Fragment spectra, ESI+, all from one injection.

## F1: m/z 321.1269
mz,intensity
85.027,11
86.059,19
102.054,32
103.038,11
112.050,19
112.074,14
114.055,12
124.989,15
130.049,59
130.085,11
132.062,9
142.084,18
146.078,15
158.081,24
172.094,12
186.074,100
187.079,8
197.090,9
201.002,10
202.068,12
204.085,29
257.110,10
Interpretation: C12H21N2O8+; most likely C12H20N2O8 as [M+H]+. No structure assigned. Class: Carboxylic acids and derivatives. Estimated probability 0.98. Eluted at 122 s.
Fragment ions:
  85.027 C4H5O2+
  86.059 C4H8NO+
  102.054 C4H8NO2+
  103.038 C4H7O3+
  112.074 C6H10NO+
  114.055 C5H8NO2+
  130.049 C5H8NO3+
  130.085 C6H12NO2+
  142.084 C7H12NO2+
  158.081 C7H12NO3+
  172.094 C8H14NO3+
  186.074 C8H12NO4+
  197.090 C9H13N2O3+
  204.085 C8H14NO5+
  257.110 C11H17N2O5+ loss of CH2O2 + H2O
Ranked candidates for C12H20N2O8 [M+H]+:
  39% 3-epi-3-hydroxy-2'-deoxymugineic acid, O=C(O)C(O)CCNC(CCN1CC(O)C1C(=O)O)C(=O)O
  4% Mugineic acid, O=C(O)C(O)CCNC(C(=O)O)C(O)CN1CCC1C(=O)O
  57% not listed

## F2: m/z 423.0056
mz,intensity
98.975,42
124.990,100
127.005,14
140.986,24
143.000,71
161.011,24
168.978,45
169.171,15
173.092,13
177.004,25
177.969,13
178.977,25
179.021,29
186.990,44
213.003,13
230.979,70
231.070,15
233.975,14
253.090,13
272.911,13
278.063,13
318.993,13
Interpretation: No confident match or formula. Eluted at 126 s.

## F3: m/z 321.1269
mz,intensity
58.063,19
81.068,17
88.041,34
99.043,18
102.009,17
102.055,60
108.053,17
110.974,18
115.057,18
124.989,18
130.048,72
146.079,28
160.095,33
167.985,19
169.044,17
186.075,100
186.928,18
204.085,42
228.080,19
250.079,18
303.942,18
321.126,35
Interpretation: C12H21N2O8+; most likely C12H20N2O8 as [M+H]+. No structure assigned. Estimated probability 0.95. Eluted at 137 s.
Fragment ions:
  81.068 C6H9+
  99.043 C5H7O2+
  102.055 C4H8NO2+
  130.048 C5H8NO3+
  160.095 C7H14NO3+
  169.044 C3H9N2O6+
  186.075 C8H12NO4+
  204.085 C8H14NO5+
  321.126 precursor
Ranked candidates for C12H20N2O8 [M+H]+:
  15% 3-epi-3-hydroxy-2'-deoxymugineic acid, O=C(O)C(O)CCNC(CCN1CC(O)C1C(=O)O)C(=O)O
  5% Mugineic acid, O=C(O)C(O)CCNC(C(=O)O)C(O)CN1CCC1C(=O)O
  80% not listed

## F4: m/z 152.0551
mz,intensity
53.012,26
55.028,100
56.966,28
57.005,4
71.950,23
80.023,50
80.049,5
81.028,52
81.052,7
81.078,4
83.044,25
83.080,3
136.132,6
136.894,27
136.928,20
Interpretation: Ion formula C5H6N5O+; adduct and structure open. Estimated probability 0.98. Eluted at 143 s.
Fragment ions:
  53.012 C2HN2+ loss of C3H5N3O
  55.028 C2H3N2+ loss of C3H3N3O
  80.023 C3H2N3+ loss of C2H4N2O

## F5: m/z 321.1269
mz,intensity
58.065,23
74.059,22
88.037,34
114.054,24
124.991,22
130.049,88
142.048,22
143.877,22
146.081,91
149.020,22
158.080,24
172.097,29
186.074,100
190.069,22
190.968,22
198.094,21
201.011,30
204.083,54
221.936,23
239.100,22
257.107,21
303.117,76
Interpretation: C12H21N2O8+; most likely C12H20N2O8 as [M+H]+. No structure assigned. Class: Carboxylic acids and derivatives. Estimated probability 0.99. Eluted at 148 s.
Fragment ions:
  58.065 C3H8N+
  74.059 C3H8NO+
  114.054 C5H8NO2+
  130.049 C5H8NO3+
  142.048 C6H8NO3+
  146.081 C6H12NO3+
  158.080 C7H12NO3+
  172.097 C11H12N2+•
  186.074 C8H12NO4+
  190.069 C7H12NO5+
  190.968 C4HNO8+•
  198.094 C6H16NO6+
  239.100 C11H15N2O4+ loss of CH6O4
  303.117 C12H19N2O7+ loss of H2O
Ranked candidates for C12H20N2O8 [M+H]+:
  13% 3-epi-3-hydroxy-2'-deoxymugineic acid, O=C(O)C(O)CCNC(CCN1CC(O)C1C(=O)O)C(=O)O
  7% Mugineic acid, O=C(O)C(O)CCNC(C(=O)O)C(O)CN1CCC1C(=O)O
  5% CC(NC(CCNC(CCC(=O)O)C(=O)O)C(=O)O)C(=O)O (in silico)
  75% not listed

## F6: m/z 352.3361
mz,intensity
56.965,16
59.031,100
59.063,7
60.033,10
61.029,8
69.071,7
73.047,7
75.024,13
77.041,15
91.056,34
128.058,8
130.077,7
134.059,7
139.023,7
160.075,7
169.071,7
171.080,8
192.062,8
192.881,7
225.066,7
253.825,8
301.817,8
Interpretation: No annotation. Eluted at 171 s.

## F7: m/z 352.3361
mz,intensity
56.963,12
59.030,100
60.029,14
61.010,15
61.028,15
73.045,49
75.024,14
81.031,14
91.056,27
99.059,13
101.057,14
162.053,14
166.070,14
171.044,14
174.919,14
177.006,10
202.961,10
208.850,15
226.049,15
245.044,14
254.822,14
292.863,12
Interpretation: Unknown. Eluted at 182 s.

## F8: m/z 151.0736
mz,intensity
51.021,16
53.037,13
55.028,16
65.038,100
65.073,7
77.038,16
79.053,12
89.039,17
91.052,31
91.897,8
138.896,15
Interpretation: Ion formula C9H11O2+; adduct and structure open. Estimated probability 0.94. Eluted at 186 s.
Fragment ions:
  65.038 C5H5+ loss of C4H6O2
  77.038 C6H5+ loss of C3H6O2
  79.053 C6H7+ loss of C3H4O2
  91.052 C7H7+ loss of C2H4O2

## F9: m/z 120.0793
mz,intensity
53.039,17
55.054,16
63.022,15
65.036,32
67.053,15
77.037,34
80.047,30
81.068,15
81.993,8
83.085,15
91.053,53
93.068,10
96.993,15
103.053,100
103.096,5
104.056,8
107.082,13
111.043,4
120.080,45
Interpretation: Ion formula C8H10N+; adduct and structure open. Estimated probability 0.98. Eluted at 200 s.
Fragment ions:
  53.039 C4H5+ loss of C4H5N
  55.054 C4H7+ loss of C4H3N
  63.022 C5H3+ loss of C3H7N
  67.053 C5H7+ loss of C3H3N
  81.068 C6H9+ loss of C2HN
  91.053 C7H7+ loss of CH3N
  103.053 C8H7+ loss of NH3
  120.080 precursor

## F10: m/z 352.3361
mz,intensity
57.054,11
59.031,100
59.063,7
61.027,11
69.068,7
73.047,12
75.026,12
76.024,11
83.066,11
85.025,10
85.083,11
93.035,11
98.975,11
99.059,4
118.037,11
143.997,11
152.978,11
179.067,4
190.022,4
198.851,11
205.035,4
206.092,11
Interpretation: No confident match or formula. Eluted at 206 s.

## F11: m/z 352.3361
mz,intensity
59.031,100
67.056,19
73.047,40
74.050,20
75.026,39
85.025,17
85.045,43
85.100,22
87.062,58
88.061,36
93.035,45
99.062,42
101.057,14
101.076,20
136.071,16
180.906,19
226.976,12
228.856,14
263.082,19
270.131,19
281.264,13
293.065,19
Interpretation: No annotation. Eluted at 219 s.

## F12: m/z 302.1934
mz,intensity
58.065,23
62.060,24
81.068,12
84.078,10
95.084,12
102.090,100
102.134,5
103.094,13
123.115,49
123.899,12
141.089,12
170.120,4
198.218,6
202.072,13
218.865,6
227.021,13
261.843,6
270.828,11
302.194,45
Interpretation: C15H28NO5+; most likely C15H27NO5 as [M+H]+. No structure assigned. Estimated probability 0.91. Eluted at 321 s.
Fragment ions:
  58.065 C3H8N+
  62.060 C2H8NO+
  81.068 C6H9+
  95.084 C7H11+
  102.090 C5H12NO+
  123.115 C9H15+
  141.089 C8H13O2+
  302.194 precursor
Ranked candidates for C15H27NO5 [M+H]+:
  51% CC1(C)CC(OC(=O)CCC(=O)O)CC(C)(C)N1CCO
  49% not listed

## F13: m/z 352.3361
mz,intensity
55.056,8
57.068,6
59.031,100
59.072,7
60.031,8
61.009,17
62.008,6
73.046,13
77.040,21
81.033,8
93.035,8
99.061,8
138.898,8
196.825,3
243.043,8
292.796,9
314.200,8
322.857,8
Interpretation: Unassigned. Eluted at 340 s.

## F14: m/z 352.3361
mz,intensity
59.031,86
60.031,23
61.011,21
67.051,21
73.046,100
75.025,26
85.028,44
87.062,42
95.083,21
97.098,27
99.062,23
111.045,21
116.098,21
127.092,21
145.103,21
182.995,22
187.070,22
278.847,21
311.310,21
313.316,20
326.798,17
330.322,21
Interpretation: No annotation. Eluted at 347 s.

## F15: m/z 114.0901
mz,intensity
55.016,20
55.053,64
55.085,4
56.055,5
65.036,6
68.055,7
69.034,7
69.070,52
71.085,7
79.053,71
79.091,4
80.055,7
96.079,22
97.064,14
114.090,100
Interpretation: Ion formula C6H12NO+; adduct and structure open. Estimated probability 1.00. Eluted at 350 s.
Fragment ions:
  55.053 C4H7+ loss of C2H5NO
  69.070 C5H9+ loss of CH3NO
  71.085 C5H11+ loss of HNCO
  79.053 C6H7+ loss of H2O + NH3
  96.079 C6H10N+ loss of H2O
  97.064 C6H9O+ loss of NH3
  114.090 precursor

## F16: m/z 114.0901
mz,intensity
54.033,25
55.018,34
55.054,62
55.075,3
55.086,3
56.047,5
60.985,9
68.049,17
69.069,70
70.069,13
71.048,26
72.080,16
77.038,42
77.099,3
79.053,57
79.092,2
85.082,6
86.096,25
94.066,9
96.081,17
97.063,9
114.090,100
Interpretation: Ion formula C6H12NO+; adduct and structure open. Estimated probability 1.00. Eluted at 354 s.
Fragment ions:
  54.033 C3H4N+ loss of C3H8O
  55.018 C3H3O+ loss of C3H9N
  55.054 C4H7+ loss of C2H5NO
  68.049 C4H6N+ loss of C2H6O
  69.069 C5H9+ loss of CH3NO
  71.048 C4H7O+ loss of C2H5N
  72.080 C4H10N+ loss of C2H2O
  79.053 C6H7+ loss of H2O + NH3
  86.096 C5H12N+ loss of CO
  114.090 precursor

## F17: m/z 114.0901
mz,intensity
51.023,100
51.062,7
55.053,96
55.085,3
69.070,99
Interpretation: Ion formula C6H12NO+; adduct and structure open. Estimated probability 1.00. Eluted at 358 s.
Fragment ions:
  51.023 C4H3+ loss of C2H9NO
  69.070 C5H9+ loss of CH3NO

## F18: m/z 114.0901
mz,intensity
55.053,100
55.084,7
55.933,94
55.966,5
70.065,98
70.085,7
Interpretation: C6H12NO+; most likely C6H11NO as [M+H]+. No structure assigned. Estimated probability 0.99. Eluted at 374 s.
Fragment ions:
  55.053 C4H7+ loss of C2H5NO
  70.065 C4H8N+ loss of C2H4O
Ranked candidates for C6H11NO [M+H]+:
  46% 2,4,5-trimethyl-2,5-dihydro-1,3-oxazole, CC1=NC(C)OC1C
  12% 1-amino-2,2-dimethylcyclopropane-1-carbaldehyde, CC1(C)CC1(N)C=O
  42% not listed

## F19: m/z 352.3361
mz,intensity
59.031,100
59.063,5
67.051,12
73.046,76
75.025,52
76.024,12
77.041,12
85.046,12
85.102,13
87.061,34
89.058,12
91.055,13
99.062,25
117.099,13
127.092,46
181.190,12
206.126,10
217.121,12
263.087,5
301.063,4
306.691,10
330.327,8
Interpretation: No confident match or formula. Eluted at 391 s.

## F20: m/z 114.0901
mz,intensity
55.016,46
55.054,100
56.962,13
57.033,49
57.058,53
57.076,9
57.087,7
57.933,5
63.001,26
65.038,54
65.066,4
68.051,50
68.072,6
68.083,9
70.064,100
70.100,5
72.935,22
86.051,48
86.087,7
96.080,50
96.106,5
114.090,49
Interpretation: C6H12NO+; most likely C6H11NO as [M+H]+. No structure assigned. Estimated probability 0.90. Eluted at 406 s.
Fragment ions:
  55.054 C4H7+ loss of C2H5NO
  57.033 C3H5O+ loss of C3H7N
  65.038 C5H5+ loss of CH7NO
  70.064 C4H8N+ loss of C2H4O
  96.080 C6H10N+ loss of H2O
  114.090 precursor

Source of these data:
Source: Brachypodium distachyon
Acquired on: 6520 Quadrupole Time-of-Flight LC/MS
Study design: Brachypodium distachyon was grown semihydroponically with or without Pseudomonas fluorescens SBW25 and with or without iron in the watering solution. The growth solution (exometabolome) was analysed to see how iron deprivation and the bacterium change exuded metabolites such as phytosiderophores.
Sample: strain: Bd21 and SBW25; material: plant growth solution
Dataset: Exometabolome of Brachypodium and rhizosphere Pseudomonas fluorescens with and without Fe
